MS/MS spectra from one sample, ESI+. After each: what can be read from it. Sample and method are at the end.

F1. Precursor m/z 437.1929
strong (>30%): 81.0702 [C6H9+] 93.0700 [C7H9+] 95.0856 [C7H11+] 99.0443 [C5H7O2+] 107.0854 [C8H11+] 109.0649 [C7H9O+] 109.1011 [C8H13+] 123.0805 [C8H11O+] 125.0962 [C8H13O+] 133.1013 [C10H13+] 163.1120 [C11H15O+] 437.1932 [C21H34KO7+ (precursor)]
medium (5-30%): 55.0548 [C4H7+] 67.0545 [C5H7+] 71.0495 [C4H7O+] 71.0859 [C5H11+] 83.0493 [C5H7O+] 83.0856 [C6H11+] 85.0650 [C5H9O+] 95.0494 [C6H7O+] 97.0647 [C6H9O+] 97.1015 [C7H13+] 99.0806 [C6H11O+] 105.0701 [C8H9+] 111.0807 [C7H11O+] 119.0859 [C9H11+] 121.1013 [C9H13+] 127.1118 [C8H15O+] 131.0859 [C10H11+] 135.0806 [C9H11O+] 137.0963 [C9H13O+] 141.0910 [C8H13O2+] 147.1169 [C11H15+] 149.0964 [C10H13O+] 155.1073 [C9H15O2+] 201.1485 [C11H21O3+]
Call: Likely formula C21H34O7 ([M+K]+, ion C21H34KO7+). Observed at 3.9 min.

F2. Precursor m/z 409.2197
strong (>30%): 209.0785 [C9H14NaO4+] 409.2178 [C20H34NaO7+ (precursor)]
medium (5-30%): 57.0704 [C4H9+] 81.0700 [C6H9+] 85.0646 [C5H9O+] 93.0700 [C7H9+] 95.0853 [C7H11+] 99.0441 [C5H7O2+] 107.0857 [C8H11+] 109.1011 [C8H13+] 121.1008 [C9H13+] 123.0800 [C8H11O+] 125.0963 [C8H13O+] 127.1117 [C8H15O+] 135.0802 [C9H11O+] 163.1115 [C11H15O+] 165.0913 [C10H13O2+] 181.1222 [C11H17O2+] 201.1483 [C11H21O3+] 205.1227 [C13H17O2+] 223.1320 [C13H19O3+ (C7H15NaO4 lost)] 227.1267 [C12H19O4+ (C8H15NaO3 lost)]
weak (<5%): 71.0492 [C4H7O+] 71.0857 [C5H11+] 83.0490 [C5H7O+] 95.0489 [C6H7O+] 99.0800 [C6H11O+] 109.0645 [C7H9O+] 111.0802 [C7H11O+] 131.0850 [C10H11+] 137.0959 [C9H13O+] 145.1009 [C11H13+] 147.1165 [C11H15+] 155.1061 [C9H15O2+] 183.1011 [C10H15O3+] 257.0429
Call: Composition C20H34NaO7+; not identified further. This ion alone may not settle the call. Observed at 3.9 min.

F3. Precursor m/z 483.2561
strong (>30%): 225.1098 [C10H18NaO4+] 483.2553 [C23H40NaO9+ (precursor)]
medium (5-30%): 81.0699 [C6H9+] 93.0699 [C7H9+] 95.0854 [C7H11+] 97.1012 [C7H13+] 99.0439 [C5H7O2+] 107.0854 [C8H11+] 109.0647 [C7H9O+] 109.1011 [C8H13+] 111.0802 [C7H11O+] 121.1010 [C9H13+] 123.0804 [C8H11O+] 125.0960 [C8H13O+] 133.1011 [C10H13+] 135.0798 [C9H11O+] 167.1063 [C10H15O2+] 189.1117 [C9H17O4+] 281.1351 [C13H22NaO5+]
weak (<5%): 59.0495 [C3H7O+] 83.0857 [C6H11+] 85.0647 [C5H9O+] 95.0490 [C6H7O+] 97.0645 [C6H9O+] 99.0802 [C6H11O+] 105.0696 [C8H9+] 119.0852 [C9H11+] 127.0748 [C7H11O2+] 127.1115 [C8H15O+] 141.0901 [C8H13O2+] 147.1164 [C11H15+] 149.0959 [C10H13O+] 151.1117 [C10H15O+] 153.0907 [C9H13O2+] 183.1013 [C10H15O3+] 203.1270 [C10H19O4+]
Call: Likely formula C23H40O9 ([M+Na]+, ion C23H40NaO9+). Observed at 4.2 min.

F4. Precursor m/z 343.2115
strong (>30%): 67.0546 [C5H7+] 71.0858 [C5H11+] 81.0700 [C6H9+] 87.0442 [C4H7O2+] 89.0597 [C4H9O2+] 93.0699 [C7H9+] 95.0855 [C7H11+] 97.1013 [C7H13+] 99.0804 [C6H11O+] 107.0855 [C8H11+] 109.1012 [C8H13+] 121.1012 [C9H13+] 125.0962 [C8H13O+] 133.0858 [C6H13O3+] 137.0961 [C9H13O+] 155.1066 [C9H15O2+ (C9H16O4 lost)] 163.0753 [C10H11O2+ (C8H20O4 lost)] 163.1118 [C11H15O+ (C7H16O5 lost)] 189.1122 [C9H17O4+ (C9H14O2 lost)] 227.1279 [C12H19O4+ (C6H12O2 lost)]
medium (5-30%): 71.0494 [C4H7O+] 79.0545 [C6H7+] 83.0856 [C6H11+] 97.0649 [C6H9O+] 99.0442 [C5H7O2+] 105.0334 [C7H5O+] 111.0804 [C7H11O+] 119.0855 [C9H11+] 123.0804 [C8H11O+] 135.1168 [C10H15+] 145.1014 [C11H13+ (C7H18O6 lost)] 153.0910 [C9H13O2+ (C9H18O4 lost)] 171.1016 [C9H15O3+ (C9H16O3 lost)] 177.1123 [C8H17O4+ (C10H14O2 lost)] 325.2000 [C18H29O5+ (H2O lost)] 327.2009
Call: Composition C18H31O6+; not identified further. Observed at 3.9 min.

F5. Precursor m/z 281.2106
strong (>30%): 67.0547 [C5H7+] 69.0702 [C5H9+] 71.0858 [C5H11+] 73.0287 81.0701 [C6H9+] 87.0442 95.0855 [C7H11+ (C10H18O3 lost)] 99.0804 [C6H11O+ (C11H18O2 lost)] 109.1014 [C8H13+ (C9H16O3 lost)] 125.0963 [C8H13O+ (C9H16O2 lost)] 151.1121 [C10H15O+ (C7H14O2 lost)] 263.2004 [C17H27O2+ (H2O lost)] 281.2104 [C17H29O3+ (precursor)]
medium (5-30%): 55.0548 [C4H7+] 57.0704 [C4H9+] 79.0544 [C6H7+] 83.0858 [C6H11+ (C11H18O3 lost)] 85.0648 [C5H9O+ (C12H20O2 lost)] 93.0699 [C7H9+ (C10H20O3 lost)] 95.0492 [C6H7O+ (C11H22O2 lost)] 97.1014 [C7H13+ (C10H16O3 lost)] 105.0699 [C8H9+ (C9H20O3 lost)] 107.0853 [C8H11+ (C9H18O3 lost)] 109.0649 [C7H9O+ (C10H20O2 lost)] 119.0854 [C9H11+ (C8H18O3 lost)] 121.0649 [C8H9O+ (C9H20O2 lost)] 121.1010 [C9H13+ (C8H16O3 lost)] 123.0805 [C8H11O+ (C9H18O2 lost)] 125.0598 127.1112 133.1012 [C10H13+ (C7H16O3 lost)] 135.1170 [C10H15+ (C7H14O3 lost)] 137.0959 [C9H13O+ (C8H16O2 lost)] 147.1171 [C11H15+ (C6H14O3 lost)] 181.0860 263.1646
Call: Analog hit: FA 18:3;O2 | [M+H-H2O]+ | delta -12.0000 | -C. Ion formula C17H29O3+. Treat the relationship as a lead only. Observed at 3.9 min.

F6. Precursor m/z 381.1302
strong (>30%): 381.1310 [C20H22NaO6+ (precursor)]
medium (5-30%): 71.0857 [C5H11+] 81.0701 [C6H9+] 85.0651 [C5H9O+] 93.0699 [C7H9+] 95.0491 [C6H7O+] 95.0857 [C7H11+] 99.0443 [C5H7O2+] 99.0803 [C6H11O+] 105.0702 [C8H9+] 107.0858 [C8H11+] 109.0648 [C7H9O+] 109.1010 [C8H13+] 119.0857 [C9H11+] 121.1014 [C9H13+] 123.0420 [C5H8NaO2+] 123.0803 [C8H11O+] 125.0964 [C8H13O+] 135.0806 [C9H11O+] 181.0838 [C8H14NaO3+]
weak (<5%): 55.0548 [C4H7+] 59.0497 [C3H7O+] 67.0546 [C5H7+] 69.0703 [C5H9+] 83.0494 [C5H7O+] 97.0650 [C6H9O+] 101.0597 [C5H9O2+] 111.0802 [C7H11O+] 131.0857 [C10H11+] 133.1010 [C10H13+] 137.0962 [C9H13O+] 145.1013 [C11H13+] 163.1118 [C11H15O+] 183.1013 [C10H15O3+ (C10H7NaO3 lost)] 209.1176 [C12H17O3+ (C8H5NaO3 lost)] 345.2418
Call: Likely formula C20H22O6 ([M+Na]+, ion C20H22NaO6+). Observed at 4.1 min.
Candidates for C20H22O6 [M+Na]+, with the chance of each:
pinoresinol, COc1cc(C2OCC3C(c4ccc(O)c(OC)c4)OCC23)ccc1O (27%)
not listed (73%)

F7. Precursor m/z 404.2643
strong (>30%): 97.1012 [C7H13+] 125.0961 [C8H13O+] 189.1122 [C9H17O4+] 369.2274 [C20H33O6+ (H2O + NH3 lost)] 387.2384 [C20H35O7+ (NH3 lost)]
medium (5-30%): 55.0547 [C4H7+] 57.0704 [C4H9+] 59.0496 [C3H7O+] 67.0546 [C5H7+] 69.0703 [C5H9+] 79.0544 [C6H7+] 81.0701 [C6H9+] 83.0493 [C5H7O+] 83.0856 [C6H11+] 93.0700 [C7H9+] 95.0856 [C7H11+] 97.0648 [C6H9O+] 99.0442 [C5H7O2+] 107.0856 [C8H11+] 109.0648 [C7H9O+] 109.1013 [C8H13+] 123.0804 [C8H11O+] 127.1117 [C8H15O+] 135.0803 [C9H11O+] 141.0910 [C8H13O2+] 143.1070 [C8H15O2+] 151.0752 [C9H11O2+] 153.0913 [C9H13O2+] 171.1017 [C9H15O3+] 183.1016 [C10H15O3+] 187.0969 [C9H15O4+] 201.1485 [C11H21O3+] 227.1279 [C12H19O4+ (C8H19NO3 lost)] 243.1222 [C12H19O5+ (C8H19NO2 lost)] 301.1789 [C19H25O3+ (CH13NO4 lost)] 370.2311
Call: Likely formula C20H34O7 ([M+NH4]+, ion C20H38NO7+). Observed at 3.9 min.

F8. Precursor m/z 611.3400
strong (>30%): 125.0961 [C8H13O+] 611.3385 [C30H52NaO11+ (precursor)]
medium (5-30%): 55.0548 [C4H7+] 67.0546 [C5H7+] 71.0494 [C4H7O+] 79.0544 [C6H7+] 81.0700 [C6H9+] 83.0492 [C5H7O+] 83.0857 [C6H11+] 93.0697 [C7H9+] 95.0491 [C6H7O+] 95.0855 [C7H11+] 97.1011 [C7H13+] 99.0440 [C5H7O2+] 101.0709 105.0699 [C8H9+] 107.0854 [C8H11+] 109.0649 [C7H9O+] 109.1013 [C8H13+] 111.0805 [C7H11O+] 119.0856 [C9H11+] 121.1012 [C9H13+] 123.0804 [C8H11O+] 127.1119 [C8H15O+] 133.1013 [C10H13+] 135.0803 [C9H11O+] 149.0962 [C10H13O+] 151.1119 [C10H15O+] 153.0913 [C9H13O2+] 165.0909 [C10H13O2+] 183.1003 211.0940 [C9H16NaO4+] 225.1098 [C10H18NaO4+] 227.1266 [C12H19O4+] 409.2180 [C20H34NaO7+] 423.2354 [C21H36NaO7+ (C9H16O4 lost)]
Call: Likely formula C30H52O11 ([M+Na]+, ion C30H52NaO11+). This ion alone may not settle the call. Observed at 4.2 min.

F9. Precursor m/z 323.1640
strong (>30%): 107.0492 [C7H7O+] 133.0648 [C9H9O+ (C12H14O2 lost)] 151.0754 [C9H11O2+ (C12H12O lost)] 176.0832 [C11H12O2+•] 177.0910 [C11H13O2+ (C10H10O lost)] 323.1631 [C21H23O3+ (precursor)]
medium (5-30%): 71.0858 [C5H11+] 81.0699 [C6H9+] 93.0699 [C7H9+] 105.0699 [C8H9+] 107.0855 [C8H11+] 121.0648 [C8H9O+] 131.0857 [C10H11+ (C11H12O3 lost)] 136.0518 147.0806 [C10H11O+ (C11H12O2 lost)] 153.0910 [C9H13O2+ (C12H10O lost)] 157.0649 [C11H9O+ (C10H14O2 lost)] 157.1014 [C12H13+ (C9H10O3 lost)] 161.0598 [C10H9O2+ (C11H14O lost)] 171.0804 [C12H11O+ (C9H12O2 lost)] 175.0754 [C11H11O2+ (C10H12O lost)] 185.0962 [C13H13O+ (C8H10O2 lost)] 188.0834 189.0908 [C12H13O2+ (C9H10O lost)] 201.0910 [C13H13O2+ (C8H10O lost)] 203.1065 [C13H15O2+ (C8H8O lost)] 227.1065 [C15H15O2+ (C6H8O lost)] 229.1231 [C15H17O2+ (C6H6O lost)] 230.1302 243.1021 [C15H15O3+ (C6H8 lost)] 269.1173 [C17H17O3+ (C4H6 lost)] 281.1165 [C18H17O3+ (C3H6 lost)]
weak (<5%): 91.0541 [C7H7+] 95.0856 [C7H11+] 191.1063 [C12H15O2+ (C9H8O lost)] 217.1224 [C14H17O2+ (C7H6O lost)]
Call: Precursor ion composition C21H23O3+; no structure assigned. Observed at 4.0 min.

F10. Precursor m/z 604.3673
strong (>30%): 83.0857 [C6H11+] 97.1012 [C7H13+] 125.0961 [C8H13O+] 189.1123 [C9H17O4+] 213.1121 [C11H17O4+] 227.1279 [C12H19O4+] 399.2378 [C21H35O7+]
medium (5-30%): 55.0548 [C4H7+] 59.0496 [C3H7O+] 67.0546 [C5H7+] 71.0495 [C4H7O+] 81.0701 [C6H9+] 85.0649 [C5H9O+] 93.0700 [C7H9+] 95.0492 [C6H7O+] 95.0855 [C7H11+] 107.0855 [C8H11+] 109.0650 [C7H9O+] 109.1012 [C8H13+] 111.0804 [C7H11O+] 121.1017 [C9H13+] 123.0806 [C8H11O+] 123.1168 [C9H15+] 133.1016 [C10H13+] 135.0802 [C9H11O+] 139.0755 [C8H11O2+] 153.0915 [C9H13O2+] 157.0861 [C8H13O3+] 171.1020 [C9H15O3+] 175.0969 [C8H15O4+] 187.1327 [C10H19O3+] 245.1383 [C12H21O5+] 383.2074 [C20H31O7+] 401.2179 [C20H33O8+] 413.2552 [C22H37O7+ (C8H17NO4 lost)] 569.3328 [C30H49O10+ (H2O + NH3 lost)]
Call: Likely formula C30H50O11 ([M+NH4]+, ion C30H54NO11+). Likely class: Glycerolipids. Observed at 4.0 min.

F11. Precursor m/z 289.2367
strong (>30%): 67.0546 [C5H7+] 69.0703 [C5H9+] 81.0700 [C6H9+] 83.0854 [C6H11+] 95.0854 [C7H11+ (C9H22O4 lost)] 97.1012 [C7H13+ (C9H20O4 lost)] 109.1012 [C8H13+ (C8H20O4 lost)] 119.0854 [C9H11+ (C7H22O4 lost)] 123.1164 [C9H15+ (C7H18O4 lost)] 133.1013 [C10H13+ (C6H20O4 lost)] 137.0960 [C9H13O+ (C7H20O3 lost)] 203.1794 [C15H23+ (CH10O4 lost)] 211.2057 [C14H27O+ (C2H6O3 lost)] 220.0969 221.1899 [C15H25O+ (CH8O3 lost)]
medium (5-30%): 55.0548 [C4H7+] 57.0703 [C4H9+] 71.0494 [C4H7O+] 71.0859 [C5H11+] 85.1013 [C6H13+] 93.0699 [C7H9+ (C9H24O4 lost)] 99.0440 [C5H7O2+ (C11H26O2 lost)] 99.0801 [C6H11O+ (C10H22O3 lost)] 105.0699 [C8H9+ (C8H24O4 lost)] 107.0855 [C8H11+ (C8H22O4 lost)] 111.1166 [C8H15+ (C8H18O4 lost)] 121.1011 [C9H13+ (C7H20O4 lost)] 123.0804 [C8H11O+ (C8H22O3 lost)] 125.0958 [C8H13O+ (C8H20O3 lost)] 137.1324 [C10H17+ (C6H16O4 lost)] 147.1168 [C11H15+ (C5H18O4 lost)] 151.1119 [C10H15O+ (C6H18O3 lost)] 155.1064 [C9H15O2+ (C7H18O2 lost)] 161.1324 218.0805 239.2009 [C15H27O2+ (CH6O2 lost)]
Call: Likely formula C16H32O4 ([M+H]+, ion C16H33O4+). Observed at 4.1 min.

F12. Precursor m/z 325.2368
strong (>30%): 67.0546 [C5H7+] 71.0494 [C4H7O+] 71.0858 [C5H11+] 81.0700 [C6H9+] 93.0699 [C7H9+] 95.0855 [C7H11+] 99.0804 [C6H11O+] 107.0855 [C8H11+] 109.1012 [C8H13+] 119.0856 [C9H11+] 121.1011 [C9H13+] 125.0961 [C8H13O+] 133.1012 [C10H13+ (C9H20O4 lost)] 151.1117 [C10H15O+ (C9H18O3 lost)] 155.1066 [C9H15O2+ (C10H18O2 lost)] 275.2002
medium (5-30%): 55.0547 [C4H7+] 57.0703 [C4H9+] 69.0702 [C5H9+] 83.0857 [C6H11+] 85.0648 [C5H9O+] 87.0441 [C4H7O2+] 97.1012 [C7H13+] 105.0699 [C8H9+] 123.0803 [C8H11O+] 123.1167 [C9H15+] 127.1118 [C8H15O+ (C11H18O3 lost)] 135.0804 [C9H11O+ (C10H22O3 lost)] 135.1168 [C10H15+ (C9H18O4 lost)] 137.0962 [C9H13O+ (C10H20O3 lost)] 149.0961 [C10H13O+ (C9H20O3 lost)] 173.1325 209.1535 [C13H21O2+ (C6H12O2 lost)] 291.1958 307.2260 [C19H31O3+ (H2O lost)] 325.2354 [C19H33O4+ (precursor)]
Call: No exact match. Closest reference: FA 18:3;O ([M+H]+ 295.2268), shifted by +30.0106 (+CH2O). Likely C19H32O4, observed as [M+H]+. The link is tentative. Observed at 4.0 min.

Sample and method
Source given for the study: environmental samples
Mass spectrometer: Q Exactive
Study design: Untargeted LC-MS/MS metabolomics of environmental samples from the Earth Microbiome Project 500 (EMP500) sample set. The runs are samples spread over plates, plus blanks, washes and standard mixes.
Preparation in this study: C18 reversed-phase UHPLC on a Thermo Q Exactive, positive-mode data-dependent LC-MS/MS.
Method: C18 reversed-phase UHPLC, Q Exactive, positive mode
Study: EMP 500 Metabolomics
